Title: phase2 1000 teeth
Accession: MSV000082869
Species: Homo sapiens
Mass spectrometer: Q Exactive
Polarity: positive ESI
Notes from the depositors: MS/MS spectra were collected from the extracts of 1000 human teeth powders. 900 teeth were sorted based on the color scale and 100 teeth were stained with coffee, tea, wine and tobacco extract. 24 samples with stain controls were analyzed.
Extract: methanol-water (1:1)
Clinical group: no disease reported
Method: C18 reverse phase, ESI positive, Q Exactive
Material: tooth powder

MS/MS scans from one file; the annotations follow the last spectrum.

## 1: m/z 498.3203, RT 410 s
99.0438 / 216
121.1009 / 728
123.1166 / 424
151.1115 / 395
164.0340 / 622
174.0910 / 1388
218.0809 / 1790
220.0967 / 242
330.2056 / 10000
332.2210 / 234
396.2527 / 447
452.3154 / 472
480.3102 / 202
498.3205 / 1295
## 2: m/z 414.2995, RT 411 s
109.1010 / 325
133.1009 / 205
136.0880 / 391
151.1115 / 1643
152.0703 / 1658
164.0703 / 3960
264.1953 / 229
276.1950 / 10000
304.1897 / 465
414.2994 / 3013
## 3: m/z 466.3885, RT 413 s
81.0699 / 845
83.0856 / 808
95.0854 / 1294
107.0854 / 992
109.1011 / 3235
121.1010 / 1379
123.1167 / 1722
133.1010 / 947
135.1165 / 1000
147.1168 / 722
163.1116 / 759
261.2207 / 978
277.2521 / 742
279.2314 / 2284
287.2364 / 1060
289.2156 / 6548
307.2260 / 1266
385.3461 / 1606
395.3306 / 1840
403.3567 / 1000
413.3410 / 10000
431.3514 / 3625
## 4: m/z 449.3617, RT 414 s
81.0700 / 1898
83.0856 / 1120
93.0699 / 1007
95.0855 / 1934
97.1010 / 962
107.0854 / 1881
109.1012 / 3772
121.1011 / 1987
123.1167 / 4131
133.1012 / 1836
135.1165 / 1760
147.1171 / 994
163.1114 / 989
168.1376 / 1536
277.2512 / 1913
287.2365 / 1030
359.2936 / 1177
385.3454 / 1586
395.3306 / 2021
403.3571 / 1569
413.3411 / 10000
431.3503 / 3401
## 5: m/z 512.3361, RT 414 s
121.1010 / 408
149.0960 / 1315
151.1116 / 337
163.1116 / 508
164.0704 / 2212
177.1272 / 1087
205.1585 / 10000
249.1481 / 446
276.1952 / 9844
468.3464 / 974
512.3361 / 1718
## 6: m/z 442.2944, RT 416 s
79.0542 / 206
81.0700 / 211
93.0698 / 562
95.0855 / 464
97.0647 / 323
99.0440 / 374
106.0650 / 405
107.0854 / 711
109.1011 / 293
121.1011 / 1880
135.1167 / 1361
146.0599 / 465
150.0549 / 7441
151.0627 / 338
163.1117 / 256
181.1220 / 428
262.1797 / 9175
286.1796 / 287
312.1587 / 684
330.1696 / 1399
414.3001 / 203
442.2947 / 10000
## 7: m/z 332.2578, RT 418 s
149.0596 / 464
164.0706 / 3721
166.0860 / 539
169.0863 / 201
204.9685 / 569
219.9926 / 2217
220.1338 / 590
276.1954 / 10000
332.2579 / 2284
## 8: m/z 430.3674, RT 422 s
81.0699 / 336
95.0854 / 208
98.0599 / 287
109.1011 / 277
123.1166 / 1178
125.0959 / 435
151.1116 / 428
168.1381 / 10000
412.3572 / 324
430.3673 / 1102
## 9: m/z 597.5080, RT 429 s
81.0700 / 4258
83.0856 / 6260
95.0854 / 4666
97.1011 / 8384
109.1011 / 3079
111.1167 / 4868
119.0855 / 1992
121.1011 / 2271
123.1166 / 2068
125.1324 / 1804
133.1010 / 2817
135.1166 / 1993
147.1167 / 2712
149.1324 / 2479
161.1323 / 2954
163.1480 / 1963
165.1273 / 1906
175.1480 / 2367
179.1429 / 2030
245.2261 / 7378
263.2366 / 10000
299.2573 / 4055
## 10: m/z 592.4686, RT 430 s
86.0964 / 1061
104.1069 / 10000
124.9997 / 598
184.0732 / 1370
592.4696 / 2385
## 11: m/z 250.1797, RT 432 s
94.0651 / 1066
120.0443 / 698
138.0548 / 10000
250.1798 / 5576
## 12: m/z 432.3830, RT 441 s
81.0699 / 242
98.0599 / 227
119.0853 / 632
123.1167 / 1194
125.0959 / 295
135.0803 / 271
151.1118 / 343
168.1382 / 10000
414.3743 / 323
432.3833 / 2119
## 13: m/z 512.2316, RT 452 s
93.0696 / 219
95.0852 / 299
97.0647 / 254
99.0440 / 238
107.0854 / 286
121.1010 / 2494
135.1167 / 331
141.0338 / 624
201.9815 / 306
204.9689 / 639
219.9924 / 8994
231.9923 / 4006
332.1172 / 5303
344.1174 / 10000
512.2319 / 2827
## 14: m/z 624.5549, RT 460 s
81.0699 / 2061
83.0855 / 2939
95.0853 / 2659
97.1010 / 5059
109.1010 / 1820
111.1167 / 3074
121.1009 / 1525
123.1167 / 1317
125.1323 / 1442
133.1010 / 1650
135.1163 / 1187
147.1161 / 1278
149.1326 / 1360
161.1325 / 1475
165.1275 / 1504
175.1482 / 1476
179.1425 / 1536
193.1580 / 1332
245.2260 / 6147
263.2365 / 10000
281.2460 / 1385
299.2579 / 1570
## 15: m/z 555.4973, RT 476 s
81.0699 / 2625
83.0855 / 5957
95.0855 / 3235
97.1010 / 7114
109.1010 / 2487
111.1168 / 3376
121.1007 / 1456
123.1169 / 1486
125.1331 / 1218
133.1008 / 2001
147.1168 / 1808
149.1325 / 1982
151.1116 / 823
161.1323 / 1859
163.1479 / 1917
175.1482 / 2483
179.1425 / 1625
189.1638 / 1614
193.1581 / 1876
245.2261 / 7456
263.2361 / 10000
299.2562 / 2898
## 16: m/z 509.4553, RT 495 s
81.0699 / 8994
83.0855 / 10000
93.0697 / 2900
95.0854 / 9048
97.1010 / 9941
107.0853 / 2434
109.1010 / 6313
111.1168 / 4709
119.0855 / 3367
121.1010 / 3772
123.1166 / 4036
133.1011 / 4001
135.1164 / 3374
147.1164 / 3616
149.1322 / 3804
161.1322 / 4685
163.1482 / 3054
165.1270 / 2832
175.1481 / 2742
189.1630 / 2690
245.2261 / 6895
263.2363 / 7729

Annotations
1 (498.3203): The ion is C30H44NO5+.
Annotated peaks: 121.1009 = C9H13+ | 123.1166 = C9H15+ | 164.0340 = C8H6NO3+ | 174.0910 = C11H12NO+ | 218.0809 = C12H12NO3+ | 330.2056 = C20H28NO3+ (C10H16O2 lost) | 396.2527 = C25H34NO3+ (C5H10O2 lost) | 452.3154 = C29H42NO3+ (CH2O2 lost) | 498.3205 = C30H44NO5+ (precursor)
2 (414.2995): The ion is C26H40NO3+.
Annotated peaks: 151.1115 = C10H15O+ | 152.0703 = C8H10NO2+ | 164.0703 = C9H10NO2+ | 276.1950 = C17H26NO2+ (C9H14O lost) | 304.1897 = C18H26NO3+ (C8H14 lost) | 414.2994 = C26H40NO3+ (precursor)
3 (466.3885): Ion C28H52NO4+, likely [M+NH4]+ of C28H48O4; structure open.
Annotated peaks: 81.0699 = C6H9+ | 83.0856 = C6H11+ | 95.0854 = C7H11+ | 107.0854 = C8H11+ | 109.1011 = C8H13+ | 121.1010 = C9H13+ | 123.1167 = C9H15+ | 133.1010 = C10H13+ | 135.1165 = C10H15+ | 147.1168 = C11H15+ | 163.1116 = C11H15O+ | 261.2207 = C18H29O+ | 277.2521 = C19H33O+ (C9H19NO3 lost) | 279.2314 = C18H31O2+ (C10H21NO2 lost) | 307.2260 = C19H31O3+ (C9H21NO lost) | 385.3461 = C27H45O+ (CH7NO3 lost) | 395.3306 = C28H43O+ (H9NO3 lost) | 403.3567 = C27H47O2+ (CH5NO2 lost) | 413.3410 = C28H45O2+ (2 H2O + NH3 lost) | 431.3514 = C28H47O3+ (H2O + NH3 lost)
4 (449.3617): The ion is C28H49O4+. Confidence 0.99.
Annotated peaks: 81.0700 = C6H9+ | 83.0856 = C6H11+ | 93.0699 = C7H9+ | 95.0855 = C7H11+ | 97.1010 = C7H13+ | 107.0854 = C8H11+ | 109.1012 = C8H13+ | 121.1011 = C9H13+ | 123.1167 = C9H15+ | 133.1012 = C10H13+ | 135.1165 = C10H15+ | 147.1171 = C11H15+ | 163.1114 = C11H15O+ | 277.2512 = C19H33O+ (C9H16O3 lost) | 287.2365 = C20H31O+ (C8H18O3 lost) | 359.2936 = C24H39O2+ (C4H10O2 lost) | 385.3454 = C27H45O+ (CH2O2 + H2O lost) | 395.3306 = C28H43O+ (3 H2O lost) | 403.3571 = C27H47O2+ (CH2O2 lost) | 413.3411 = C28H45O2+ (2 H2O lost) | 431.3503 = C28H47O3+ (H2O lost)
5 (512.3361): The ion is C31H46NO5+. This ion alone may not settle the call. Confidence 0.91.
Annotated peaks: 121.1010 = C9H13+ | 149.0960 = C10H13O+ | 163.1116 = C11H15O+ | 164.0704 = C9H10NO2+ | 177.1272 = C12H17O+ | 205.1585 = C14H21O+ | 249.1481 = C15H21O3+ | 276.1952 = C17H26NO2+ | 468.3464 = C30H46NO3+ (CO2 lost) | 512.3361 = C31H46NO5+ (precursor)
6 (442.2944): Ion C27H40NO4+, likely [M+H]+ of C27H39NO4; structure open. Confidence 0.84.
Annotated peaks: 93.0698 = C7H9+ | 95.0855 = C7H11+ | 99.0440 = C5H7O2+ | 106.0650 = C7H8N+ | 107.0854 = C8H11+ | 121.1011 = C9H13+ | 135.1167 = C10H15+ | 146.0599 = C9H8NO+ | 150.0549 = C8H8NO2+ | 181.1220 = C11H17O2+ | 262.1797 = C16H24NO2+ (C11H16O2 lost) | 312.1587 = C19H22NO3+ (C8H18O lost) | 330.1696 = C19H24NO4+ (C8H16 lost) | 442.2947 = C27H40NO4+ (precursor)
7 (332.2578): The ion is C21H34NO2+.
Annotated peaks: 149.0596 = C9H9O2+ (C12H25N lost) | 164.0706 = C9H10NO2+ (C12H24 lost) | 166.0860 = C9H12NO2+ (C12H22 lost) | 220.1338 = C13H18NO2+ (C8H16 lost) | 276.1954 = C17H26NO2+ (C4H8 lost) | 332.2579 = C21H34NO2+ (precursor)
Ranked candidates for C21H33NO2 [M+H]+: 10% Elisabethamine, CNc1c(C)c(O)c2c(c1O)C(C)CCC2C(C)CCC=C(C)C | 90% not listed
8 (430.3674): The ion is C28H48NO2+. Confidence 1.00.
Annotated peaks: 123.1166 = C9H15+ | 125.0959 = C8H13O+ | 151.1116 = C10H15O+ | 168.1381 = C10H18NO+ | 430.3673 = C28H48NO2+ (precursor)
9 (597.5080): The ion is C36H69O6+. Class: Fatty Acyls.
Annotated peaks: 81.0700 = C6H9+ | 83.0856 = C6H11+ | 95.0854 = C7H11+ | 97.1011 = C7H13+ | 109.1011 = C8H13+ | 111.1167 = C8H15+ | 119.0855 = C9H11+ | 121.1011 = C9H13+ | 123.1166 = C9H15+ | 125.1324 = C9H17+ | 133.1010 = C10H13+ | 135.1166 = C10H15+ | 147.1167 = C11H15+ | 149.1324 = C11H17+ | 161.1323 = C12H17+ | 163.1480 = C12H19+ | 165.1273 = C11H17O+ | 175.1480 = C13H19+ | 179.1429 = C12H19O+ | 245.2261 = C18H29+ | 263.2366 = C18H31O+ | 299.2573 = C18H35O3+
10 (592.4686): [M+H]+ of LPC O-24:1, C32H66NO6P.
Annotated peaks: 86.0964 = C5H12N+ | 104.1069 = C5H14NO+ | 124.9997 = C2H6O4P+ | 184.0732 = C5H15NO4P+ | 592.4696 = C32H67NO6P+ (precursor)
11 (250.1797): Ion C15H24NO2+, likely [M+H]+ of C15H23NO2; structure open. Class: Benzene and substituted derivatives.
Annotated peaks: 94.0651 = C6H8N+ (C9H16O2 lost) | 120.0443 = C7H6NO+ (C8H18O lost) | 138.0548 = C7H8NO2+ (C8H16 lost) | 250.1798 = C15H24NO2+ (precursor)
12 (432.3830): The ion is C28H50NO2+.
Annotated peaks: 119.0853 = C9H11+ | 123.1167 = C9H15+ | 168.1382 = C10H18NO+ | 432.3833 = C28H50NO2+ (precursor)
13 (512.2316): Unknown.
14 (624.5549): Ion C38H74NO5+, likely [M+NH4]+ of C38H70O5; structure open. Confidence 0.77.
Annotated peaks: 81.0699 = C6H9+ | 83.0855 = C6H11+ | 95.0853 = C7H11+ | 97.1010 = C7H13+ | 109.1010 = C8H13+ | 111.1167 = C8H15+ | 121.1009 = C9H13+ | 123.1167 = C9H15+ | 125.1323 = C9H17+ | 133.1010 = C10H13+ | 135.1163 = C10H15+ | 147.1161 = C11H15+ | 149.1326 = C11H17+ | 161.1325 = C12H17+ | 165.1275 = C11H17O+ | 175.1482 = C13H19+ | 179.1425 = C12H19O+ | 193.1580 = C13H21O+ | 245.2260 = C18H29+ | 263.2365 = C18H31O+ | 281.2460 = C18H33O2+ | 299.2579 = C18H35O3+
Ranked candidates for C38H70O5 [M+NH4]+: 6% CCCCCCC(O)CC=CCCCCCCCC(=O)OC(CC=CCCCCCCCC(=O)OCC)CCCCCC (in silico) | 6% 12-(14-hydroxyicos-11-enoyloxy)octadec-9-enoic acid, CCCCCCC(O)CC=CCCCCCCCCCC(=O)OC(CC=CCCCCCCCC(=O)O)CCCCCC | 88% not listed
15 (555.4973): Ion C34H67O5+, likely [M+H]+ of C34H66O5; structure open. Confidence 0.80.
Annotated peaks: 81.0699 = C6H9+ | 83.0855 = C6H11+ | 95.0855 = C7H11+ | 97.1010 = C7H13+ | 109.1010 = C8H13+ | 111.1168 = C8H15+ | 121.1007 = C9H13+ | 123.1169 = C9H15+ | 125.1331 = C9H17+ | 133.1008 = C10H13+ | 147.1168 = C11H15+ | 149.1325 = C11H17+ | 151.1116 = C10H15O+ | 161.1323 = C12H17+ | 163.1479 = C12H19+ | 175.1482 = C13H19+ | 179.1425 = C12H19O+ | 189.1638 = C14H21+ | 193.1581 = C13H21O+ | 245.2261 = C18H29+ | 263.2361 = C18H31O+ | 299.2562 = C18H35O3+
16 (509.4553): The ion is C32H61O4+. Class: Fatty Acyls.
Annotated peaks: 81.0699 = C6H9+ | 83.0855 = C6H11+ | 93.0697 = C7H9+ | 95.0854 = C7H11+ | 97.1010 = C7H13+ | 107.0853 = C8H11+ | 109.1010 = C8H13+ | 111.1168 = C8H15+ | 119.0855 = C9H11+ | 121.1010 = C9H13+ | 123.1166 = C9H15+ | 133.1011 = C10H13+ | 135.1164 = C10H15+ | 147.1164 = C11H15+ | 149.1322 = C11H17+ | 161.1322 = C12H17+ | 163.1482 = C12H19+ | 165.1270 = C11H17O+ | 175.1481 = C13H19+ | 189.1630 = C14H21+ | 245.2261 = C18H29+ | 263.2363 = C18H31O+
